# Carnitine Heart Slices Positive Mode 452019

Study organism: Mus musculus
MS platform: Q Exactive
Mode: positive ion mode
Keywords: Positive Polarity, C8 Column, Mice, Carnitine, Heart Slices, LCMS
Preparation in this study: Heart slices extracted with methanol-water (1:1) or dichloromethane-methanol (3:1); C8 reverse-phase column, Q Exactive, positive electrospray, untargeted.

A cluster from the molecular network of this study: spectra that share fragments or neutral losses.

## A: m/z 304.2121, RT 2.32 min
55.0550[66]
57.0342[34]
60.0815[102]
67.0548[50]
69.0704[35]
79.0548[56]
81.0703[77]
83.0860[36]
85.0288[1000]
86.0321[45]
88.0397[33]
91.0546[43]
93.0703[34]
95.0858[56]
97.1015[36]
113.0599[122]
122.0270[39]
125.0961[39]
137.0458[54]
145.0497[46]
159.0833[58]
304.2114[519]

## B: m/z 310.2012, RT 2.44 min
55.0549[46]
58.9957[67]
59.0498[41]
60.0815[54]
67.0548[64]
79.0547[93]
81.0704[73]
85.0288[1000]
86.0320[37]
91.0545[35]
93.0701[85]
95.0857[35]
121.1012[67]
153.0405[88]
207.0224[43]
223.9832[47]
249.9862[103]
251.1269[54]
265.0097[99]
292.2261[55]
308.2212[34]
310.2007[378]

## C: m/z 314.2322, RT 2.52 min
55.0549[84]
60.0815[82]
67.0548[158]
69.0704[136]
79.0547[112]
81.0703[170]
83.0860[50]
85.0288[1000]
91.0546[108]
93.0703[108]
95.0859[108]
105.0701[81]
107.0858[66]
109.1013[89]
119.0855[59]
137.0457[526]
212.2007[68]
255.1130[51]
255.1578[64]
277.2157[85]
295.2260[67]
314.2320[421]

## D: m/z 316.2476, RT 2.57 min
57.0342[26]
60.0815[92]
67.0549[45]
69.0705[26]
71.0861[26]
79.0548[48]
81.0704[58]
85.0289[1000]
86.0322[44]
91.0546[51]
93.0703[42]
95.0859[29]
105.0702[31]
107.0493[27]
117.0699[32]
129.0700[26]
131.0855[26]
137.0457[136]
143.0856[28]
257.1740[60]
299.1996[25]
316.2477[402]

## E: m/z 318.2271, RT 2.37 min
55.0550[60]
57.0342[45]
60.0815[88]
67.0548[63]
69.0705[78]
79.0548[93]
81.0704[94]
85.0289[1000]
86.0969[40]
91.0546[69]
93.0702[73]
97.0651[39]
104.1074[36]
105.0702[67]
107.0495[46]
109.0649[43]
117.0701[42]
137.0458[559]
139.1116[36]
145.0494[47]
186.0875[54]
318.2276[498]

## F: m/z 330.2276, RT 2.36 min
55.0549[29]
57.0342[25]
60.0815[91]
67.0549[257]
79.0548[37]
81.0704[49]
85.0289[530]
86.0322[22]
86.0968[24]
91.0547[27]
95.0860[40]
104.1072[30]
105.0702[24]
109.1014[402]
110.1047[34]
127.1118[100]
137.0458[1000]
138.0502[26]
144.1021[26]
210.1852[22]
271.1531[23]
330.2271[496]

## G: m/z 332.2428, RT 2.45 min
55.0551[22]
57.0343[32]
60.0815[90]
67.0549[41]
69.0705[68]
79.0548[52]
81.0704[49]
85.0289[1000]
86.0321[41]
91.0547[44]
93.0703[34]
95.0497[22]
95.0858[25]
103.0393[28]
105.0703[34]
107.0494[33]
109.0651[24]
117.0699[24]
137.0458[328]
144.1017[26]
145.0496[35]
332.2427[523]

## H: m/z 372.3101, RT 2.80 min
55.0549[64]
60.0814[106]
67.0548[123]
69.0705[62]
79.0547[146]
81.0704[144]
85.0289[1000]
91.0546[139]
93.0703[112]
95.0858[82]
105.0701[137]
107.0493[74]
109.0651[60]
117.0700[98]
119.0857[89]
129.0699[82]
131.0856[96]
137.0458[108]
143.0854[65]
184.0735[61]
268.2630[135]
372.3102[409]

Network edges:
G - E: 14.0157 (+CH2)
E - D: 1.9795 (+O -CH2)
F - E: 12.0005 (+C)
G - C: 18.0106 (+H2O)
G - A: 28.0307 (+C2H4)
G - B: 22.0416 (+H6O)
H - D: 56.0625 (+C4H8)

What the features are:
E: CAR 9:0;O, C16H31NO5, [M+H]+; acylcarnitine by its class-specific fragments.
G: acylcarnitine; CAR 10:0;O; C17H33NO5; [M+H]+.
D: CAR 10:0, C17H33NO4, [M+H]+; acylcarnitine by its class-specific fragments. Branching and the place of the chain on the backbone are not determined.
F: Level 3: CAR 10:1;O | C17H31NO5 | [M+H]+.
C: Level 3: CAR 10:1 | C17H31NO4 | [M+H]+.
A: Lipid: CAR 8:0;O (C15H29NO5, [M+H]+).
B: Lipid: CAR 10:3 (C17H27NO4, [M+H]+).
H: The ion is C21H42NO4+. Likely class: Fatty Acyls.
